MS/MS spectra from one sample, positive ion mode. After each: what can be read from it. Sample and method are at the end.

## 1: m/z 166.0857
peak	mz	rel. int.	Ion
1	91.0537	5	C7H7+ benzyl/tropylium
2	93.0706	2
3	102.0452	6
4	103.0541	100	C8H7+
5	104.0570	13
6	107.0482	4
7	118.0650	3
8	119.0720	2
9	120.0804	96
10	121.0838	10
-> Best structure, with high confidence: Phenylalanine, NC(Cc1ccccc1)C(=O)O (C9H11NO2, [M+H]+). Class: Carboxylic acids and derivatives. Estimated probability 0.93. RT 0.5 min.
Candidates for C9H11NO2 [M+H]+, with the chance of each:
Phenylalanine, NC(Cc1ccccc1)C(=O)O: 0.93
not listed: 0.07

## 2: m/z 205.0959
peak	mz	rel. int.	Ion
1	82.0846	9
2	115.0529	33	C9H7+
3	117.0560	33
4	118.0644	83	C8H8N+
5	119.0697	10
6	130.0651	40	C9H8N+
7	132.0428	10
8	132.0803	35	C9H10N+
9	133.0796	10
10	142.0647	38	C10H8N+
11	143.0711	62
12	144.0798	42	C10H10N+
13	145.0836	11
14	146.0588	100	C9H8NO+
15	147.0619	12
16	159.0907	28	C10H11N2+
17	170.0589	18	C11H8NO+
18	188.0693	23	C11H10NO2+
-> Formula C11H12N2O2, ion [M+H]+. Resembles Tryptophan (NC(Cc1c[nH]c2ccccc12)C(=O)O) but not peak for peak; possibly an isomer. Compound class: Organoheterocyclic compounds / Indoles and derivatives. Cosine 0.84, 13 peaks. RT 0.7 min.

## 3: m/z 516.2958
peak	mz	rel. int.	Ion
1	126.0216	24	C2H8NO3S+
2	175.1470	12	C13H19+
3	199.1469	22	C15H19+
4	208.0653	15	C7H14NO4S+
5	210.0623	12
6	213.1633	16	C16H21+
7	225.1647	12
8	227.1457	25	C13H23OS+
9	227.1807	22
10	248.0899	14	C13H14NO4+
11	260.0892	14
12	319.2400	28	C24H31+
13	320.2456	14	C16H34NO5+
14	337.2512	100	C24H33O+
15	338.2580	21
16	462.2654	84	C26H40NO4S+
17	463.2689	32
18	464.2700	34	C22H42NO7S+
-> [M+H]+ of C26H45NO7S. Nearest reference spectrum Taurocholic acid, CC(CCC(=O)NCCS(=O)(=O)O)C1CCC2C3C(O)CC4CC(O)CCC4(C)C3CC(O)C12C; the fit is partial, so an isomer is as likely. Class: Lipids and lipid-like molecules > Steroids and steroid derivatives. RT 5.8 min.

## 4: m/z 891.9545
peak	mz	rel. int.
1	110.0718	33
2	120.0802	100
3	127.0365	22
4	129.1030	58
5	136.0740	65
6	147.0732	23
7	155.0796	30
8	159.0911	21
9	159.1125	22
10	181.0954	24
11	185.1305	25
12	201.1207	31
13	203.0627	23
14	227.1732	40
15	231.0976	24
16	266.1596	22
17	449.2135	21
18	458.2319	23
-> Unknown. RT 6.1 min.

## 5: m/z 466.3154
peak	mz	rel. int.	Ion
1	147.1172	15	C11H15+
2	157.1012	15	C12H13+
3	158.0803	33	C7H12NO3+ (*C(C)CCC(O)=NCC(=O)O)
4	171.1159	17	C13H15+
5	199.1474	34	C15H19+
6	209.1321	33	C16H17+
7	211.1481	22	C16H19+
8	213.1626	35	C16H21+
9	225.1636	14	C17H21+
10	227.1425	41	C16H19O+
11	227.1780	25	C17H23+
12	241.1936	19	C18H25+
13	319.2410	56	C24H31+
14	320.2442	15
15	337.2518	80	C24H33O+
16	338.2542	28
17	412.2830	100	C26H38NO3+
18	413.2845	28
-> Neutral formula C26H43NO6 ([M+H]+); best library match glycocholic acid, SMILES CC(CCC(O)=NCC(=O)O)C1CCC2C3C(O)CC4CC(O)CCC4(C)C3CC(O)C12C. RT 6.2 min.

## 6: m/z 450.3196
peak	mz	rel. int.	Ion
1	121.1023	19	C9H13+
2	135.1162	20	C10H15+
3	147.1155	21	C11H15+
4	149.1308	20	C11H17+
5	159.1170	21	C12H15+
6	161.1313	20	C12H17+
7	201.1637	24	C15H21+
8	211.1459	31	C16H19+
9	213.1625	19	C16H21+
10	215.1782	28	C16H23+
11	225.1599	23
12	227.1792	25	C17H23+
13	229.1597	23	C16H21O+
14	243.1770	19
15	321.2566	37	C24H33+
16	339.2671	57	C24H35O+
17	340.2704	24
18	414.2980	100	C26H40NO3+
-> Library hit: glycodeoxycholic acid; C26H43NO5; [M+H]+; C1C(O)CCC2(C)C1CCC1C2CC(O)C2(C)C(C(C)CCC(=O)NCC(=O)O)CCC12. RT 7.2 min.

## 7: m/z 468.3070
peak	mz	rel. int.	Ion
1	104.1078	22	C5H14NO+
2	124.9998	11	C2H6O4P+
3	184.0727	100	C5H15NO4P+
4	185.0760	6
5	186.0770	3
6	258.1103	2
7	285.2416	7	C17H33O3+
8	450.2943	5	C22H45NO6P+
9	468.3074	11	C22H47NO7P+ (precursor)
-> LPC 14:0, C22H46NO7P, [M+H]+; lysophosphatidylcholine by its class-specific fragments. RT 7.9 min.

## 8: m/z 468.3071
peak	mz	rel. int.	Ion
1	98.9833	2
2	104.1068	22	C5H14NO+
3	124.9986	10	C2H6O4P+
4	166.0619	3
5	184.0725	100	C5H15NO4P+
6	185.0752	12
7	203.1252	2
8	258.1109	6	C8H21NO6P+
9	285.2400	7	C17H33O3+
10	286.2446	4
11	450.2968	5	C22H45NO6P+
12	468.3067	14	C22H47NO7P+ (precursor)
-> Fragments are those of a lysophosphatidylcholine. Mass fits LPC 14:0, C22H46NO7P, as [M+H]+. RT 8.0 min.

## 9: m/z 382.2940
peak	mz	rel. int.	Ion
1	95.0849	19	C7H11+
2	107.0855	41	C8H11+
3	111.0800	24	C7H11O+
4	121.1017	30	C9H13+
5	133.1010	28	C10H13+
6	135.1163	54	C10H15+
7	147.1145	24
8	149.1303	19	C11H17+
9	175.1085	20
10	283.2375	18
11	301.2500	59	C21H33O+
12	311.2378	22	C22H31O+
13	319.2636	89	C21H35O2+
14	320.2703	23
15	329.2458	90	C22H33O2+
16	330.2497	18
17	347.2567	100	C22H35O3+
18	348.2596	37
-> Ion formula C22H40NO4+; adduct and structure open. Estimated probability 0.96. RT 8.1 min.

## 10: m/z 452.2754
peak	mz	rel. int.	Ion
1	95.0851	4
2	98.0610	4	C5H8NO+
3	98.9856	3
4	107.0859	5	C8H11+
5	121.1017	7	C9H13+
6	125.0998	3
7	135.1134	7
8	155.0123	9
9	156.0087	3
10	173.0214	3
11	184.0775	5	C12H10NO+
12	216.0631	4
13	219.2128	7	C16H27+
14	237.2206	3
15	280.2618	16	C18H34NO+
16	311.2565	100	C19H35O3+
17	312.2582	19
18	331.2327	4
-> Ion formula C21H43NO7P+; adduct and structure open. Estimated probability 1.00. RT 8.1 min.

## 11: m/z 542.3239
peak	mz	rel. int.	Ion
1	91.0535	8	C7H7+
2	104.1065	37	C5H14NO+
3	105.1128	5
4	124.9992	22	C2H6O4P+
5	166.0606	6	C5H13NO3P+
6	184.0726	100	C5H15NO4P+
7	185.0758	12
8	187.1512	5
9	258.1049	6
10	341.0488	5
11	368.0656	4
12	407.9953	5
13	421.0956	6
14	481.2364	10
15	482.2295	5
16	524.3057	5
17	526.2994	6
18	542.3219	21	C28H49NO7P+ (precursor)
-> LPC 20:5, C28H48NO7P, [M+H]+; lysophosphatidylcholine by its class-specific fragments. RT 8.2 min.

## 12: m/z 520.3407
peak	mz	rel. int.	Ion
1	104.1071	20	C5H14NO+
2	124.9998	7	C2H6O4P+
3	184.0738	100
4	185.0760	6
5	258.1095	2
6	337.2733	3
7	502.3274	4	C26H49NO6P+
8	520.3386	14	C26H51NO7P+ (precursor)
-> LPC 18:2, C26H50NO7P, [M+H]+; lysophosphatidylcholine by its class-specific fragments. RT 8.5 min.

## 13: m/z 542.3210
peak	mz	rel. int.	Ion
1	104.1069	28	C5H14NO+
2	105.1103	2
3	125.0001	3
4	146.9809	21	C2H5NaO4P+
5	176.9907	2
6	184.0723	26
7	337.2026	2
8	337.2728	13
9	338.2753	5
10	359.2586	3
11	439.2195	3
12	455.1884	3
13	483.2466	100	C23H41NaO7P+
14	484.2497	26
15	485.2516	5
16	502.3289	3
17	542.3188	15	C26H50NNaO7P+ (precursor)
-> C26H50NNaO7P+; most likely C26H50NO7P as [M+Na]+. No structure assigned. Estimated probability 0.99. RT 8.5 min.

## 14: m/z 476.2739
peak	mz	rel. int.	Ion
1	120.9659	8
2	136.9315	4
3	154.9388	6
4	195.0027	20
5	308.9412	7
6	313.2732	78	C19H37O3+
7	314.2766	15
8	337.2756	9
9	353.2655	4	C19H38NaO4+
10	364.9683	5
11	393.1635	4
12	415.2198	19	C19H37NaO6P+
13	431.1857	4
14	433.2316	100	C19H39NaO7P+
15	434.2345	34
16	435.2393	5
17	449.1975	9
18	476.2686	11	C21H44NNaO7P+ (precursor)
-> [M+Na]+ of C21H44NO7P. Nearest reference: LPE 16:0; the fit is partial. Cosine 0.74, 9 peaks. RT 8.6 min.

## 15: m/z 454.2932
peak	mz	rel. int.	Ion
1	109.1005	2
2	155.0094	5	C3H8O5P+
3	216.0636	2
4	239.2346	3
5	282.2787	14	C18H36NO+
6	283.2809	3
7	313.2731	100	C19H37O3+
8	314.2761	20
9	315.2792	2
-> LPE 16:0, C21H44NO7P, [M+H]+; lysophosphatidylethanolamine by its class-specific fragments. Branching and the place of the chain on the backbone are not determined. RT 8.6 min.

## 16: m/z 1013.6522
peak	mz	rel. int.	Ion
1	104.1069	35	C5H14NO+
2	184.0731	3
3	459.2471	32
4	460.2491	7
5	496.3376	5
6	510.3541	4
7	515.3115	2
8	518.3203	100
9	519.3227	26
10	520.3286	8
11	762.9729	2
12	763.4731	3
13	1013.6510	13
-> Ion formula C48H100N2NaO14P2+; adduct and structure open. Class: Glycerophospholipids. Estimated probability 0.99. RT 8.7 min.

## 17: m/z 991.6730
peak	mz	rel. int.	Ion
1	104.1072	12	C5H14NO+
2	184.0736	24
3	478.3281	5
4	496.3406	100
5	497.3427	26
6	498.3441	4
7	991.6707	12	C48H101N2O14P2+ (precursor)
-> Ion formula C48H101N2O14P2+; adduct and structure open. Class: Glycerophospholipids. Estimated probability 0.98. RT 8.7 min.

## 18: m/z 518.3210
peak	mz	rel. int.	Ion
1	104.1070	33	C5H14NO+
2	105.1103	2
3	146.9811	21	C2H5NaO4P+
4	184.0731	5
5	313.2718	24	C19H37O3+
6	314.2757	4
7	415.2198	3
8	459.2471	100	C21H41NaO7P+
9	460.2500	22
10	461.2521	4
11	478.3279	3
12	518.3192	13	C24H50NNaO7P+ (precursor)
-> Lipid LPC 16:0 (C24H50NO7P, [M+Na]+); chains and positions are not fixed. Estimated probability 0.96. RT 8.7 min.

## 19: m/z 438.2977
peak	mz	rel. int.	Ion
1	155.0094	7	C3H8O5P+
2	266.2836	100	C18H36N+
3	267.2872	18
4	284.2934	24	C18H38NO+
5	285.2970	5
6	364.2596	6	C18H39NO4P+
7	420.2851	5	C21H43NO5P+
8	438.2963	9	C21H45NO6P+ (precursor)
-> LPE O-16:1, C21H44NO6P, [M+H]+ (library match). The chain is known only by its carbons and double bonds. (ether lysophosphatidylethanolamine). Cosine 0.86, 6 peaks. RT 8.9 min.

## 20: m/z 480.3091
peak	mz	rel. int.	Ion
1	98.9847	2
2	109.1006	3
3	135.1165	3
4	155.0092	3
5	173.0202	2
6	265.2514	4
7	308.2934	14	C20H38NO+
8	309.2973	3
9	339.2886	100	C21H39O3+
10	340.2912	19
11	341.2943	2
-> [M+H]+ of LPE 18:1, C23H46NO7P (rule-based lipid annotation). RT 8.9 min.

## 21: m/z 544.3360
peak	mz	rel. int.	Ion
1	104.1070	25	C5H14NO+
2	105.1082	2
3	125.0006	2
4	146.9814	24	C2H5NaO4P+
5	184.0733	16
6	339.2883	17
7	340.2904	7
8	441.2350	4
9	485.2621	100	C23H43NaO7P+
10	486.2656	30
11	487.2677	7
12	544.3347	17	C26H52NNaO7P+ (precursor)
-> C26H52NNaO7P+; most likely C26H52NO7P as [M+Na]+. No structure assigned. Class: Glycerophospholipids. Estimated probability 0.98. RT 8.9 min.

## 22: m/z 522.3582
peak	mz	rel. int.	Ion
1	104.1075	30	C5H14NO+
2	124.9999	11	C2H6O4P+
3	166.0618	3	C5H13NO3P+
4	184.0747	100
5	185.0761	9
6	258.1097	4
7	339.2890	6	C21H39O3+
8	504.3441	7	C26H51NO6P+
9	522.3559	24	C26H53NO7P+ (precursor)
-> [M+H]+ of LPC 18:1, C26H52NO7P; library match, given at the level the spectrum supports. The chain is known only by its carbons and double bonds. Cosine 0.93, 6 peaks. RT 8.9 min.

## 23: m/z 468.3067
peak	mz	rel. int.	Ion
1	98.9844	7	H4O4P+
2	137.1299	4
3	155.0091	10	C3H8O5P+
4	166.1620	6
5	173.0182	8
6	198.0546	7
7	238.2151	5	C15H28NO+
8	239.2134	4
9	253.2549	7	C17H33O+
10	290.2884	4
11	296.2910	30	C19H38NO+
12	297.2967	7
13	323.0312	5
14	327.0998	4
15	327.2872	100	C20H39O3+
16	328.2904	18
17	328.3439	6
18	329.2934	9
-> Level 3: LPE 17:0 | C22H46NO7P | [M+H]+. RT 9.0 min.

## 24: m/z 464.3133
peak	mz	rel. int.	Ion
1	98.9849	4
2	155.0099	7	C3H8O5P+
3	292.2989	100	C20H38N+
4	293.3015	25
5	294.3056	2
6	310.3098	33	C20H40NO+
7	311.3120	7
8	390.2758	9	C20H41NO4P+
9	446.3018	7	C23H45NO5P+
10	464.3118	13	C23H47NO6P+ (precursor)
-> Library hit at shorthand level: LPE O-18:2 | C23H46NO6P | [M+H]+. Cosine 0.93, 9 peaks. RT 9.1 min.

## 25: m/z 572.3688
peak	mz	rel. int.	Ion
1	104.1069	27	C5H14NO+
2	119.0847	3
3	124.9990	9	C2H6O4P+
4	146.1179	2
5	146.9819	3
6	163.0191	2
7	166.0584	4
8	173.0098	2
9	181.0248	3
10	184.0725	100	C5H15NO4P+
11	185.0754	14
12	258.1125	3
13	314.8532	2
14	315.1813	2
15	389.2989	3
16	495.2735	3
17	554.3554	5	C30H53NO6P+
18	572.3655	21	C30H55NO7P+ (precursor)
-> Lipid LPC 22:4 (C30H54NO7P, [M+H]+); chains and positions are not fixed. Estimated probability 0.96. RT 9.1 min.

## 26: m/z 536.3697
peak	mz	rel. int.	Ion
1	67.9862	5
2	104.1075	14	C5H14NO+
3	105.1121	8
4	107.0838	6	C8H11+
5	124.9977	17	C2H6O4P+
6	144.0683	5
7	165.1641	4	C12H21+
8	183.8293	5
9	184.0723	100	C5H15NO4P+
10	185.0788	16	C9H13O4+
11	195.0008	5
12	258.1071	6	C8H21NO6P+
13	260.8101	5
14	353.3041	6	C22H41O3+
15	389.8604	5
16	518.3527	6
17	524.3765	5
18	536.3664	30	C27H55NO7P+ (precursor)
-> Level 3: LPC 19:1 | C27H54NO7P | [M+H]+. RT 9.3 min.

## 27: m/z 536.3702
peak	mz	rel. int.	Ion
1	104.1057	34	C5H14NO+
2	124.9986	12	C2H6O4P+
3	125.0949	6	C8H13O+
4	136.1192	6
5	136.9297	6
6	173.0800	6	C8H13O4+
7	178.0010	6
8	184.0726	100	C5H15NO4P+
9	185.0810	7	C9H13O4+
10	190.0912	7
11	215.9860	6
12	258.1066	6
13	339.2966	7
14	342.3182	6	C24H40N+
15	353.3058	6	C22H41O3+
16	518.3583	8	C27H53NO6P+
17	534.8381	6
18	536.3668	14	C27H55NO7P+ (precursor)
-> Lipid: LPC 19:1 (C27H54NO7P, [M+H]+). RT 9.3 min.

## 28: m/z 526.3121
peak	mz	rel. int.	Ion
1	98.9842	7	H4O4P+
2	104.1062	3
3	106.0504	3
4	124.9992	5	C2H6O4P+
5	137.1292	2
6	155.0093	18	C3H8O5P+
7	173.0205	11	C3H10O6P+
8	184.0726	100	C5H15NO4P+
9	185.0751	6
10	260.0504	2
11	267.2671	5	C18H35O+
12	285.2796	3
13	341.3034	98	C21H41O3+
14	342.3076	22
15	343.3087	3
16	354.2987	14	C21H40NO3+
17	421.2690	5	C21H42O6P+
18	465.2301	3
-> Lipid LPS 18:0 (C24H48NO9P, [M+H]+); chains and positions are not fixed. Estimated probability 0.94. RT 9.4 min.

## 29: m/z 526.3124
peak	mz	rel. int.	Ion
1	98.9843	9	H4O4P+
2	104.1072	7	C5H14NO+
3	106.0509	4	C3H8NO3+
4	125.0014	3
5	155.0097	17	C3H8O5P+
6	173.0207	16	C3H10O6P+
7	184.0725	80	C5H15NO4P+
8	185.0756	9
9	260.0502	3
10	267.2657	5	C18H35O+
11	341.3036	100	C21H41O3+
12	342.3060	27
13	343.3087	2
14	354.2992	16	C21H40NO3+
15	355.3036	4
16	421.2701	3
17	465.2295	3
18	524.3671	9
-> Lipid LPS 18:0 (C24H48NO9P, [M+H]+); chains and positions are not fixed. Estimated probability 0.94. RT 9.4 min.

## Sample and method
Source: Homo sapiens
Instrument: maXis
Material: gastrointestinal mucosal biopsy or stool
Method: aqueous extract, maXis
Study: Human dataset
Accession: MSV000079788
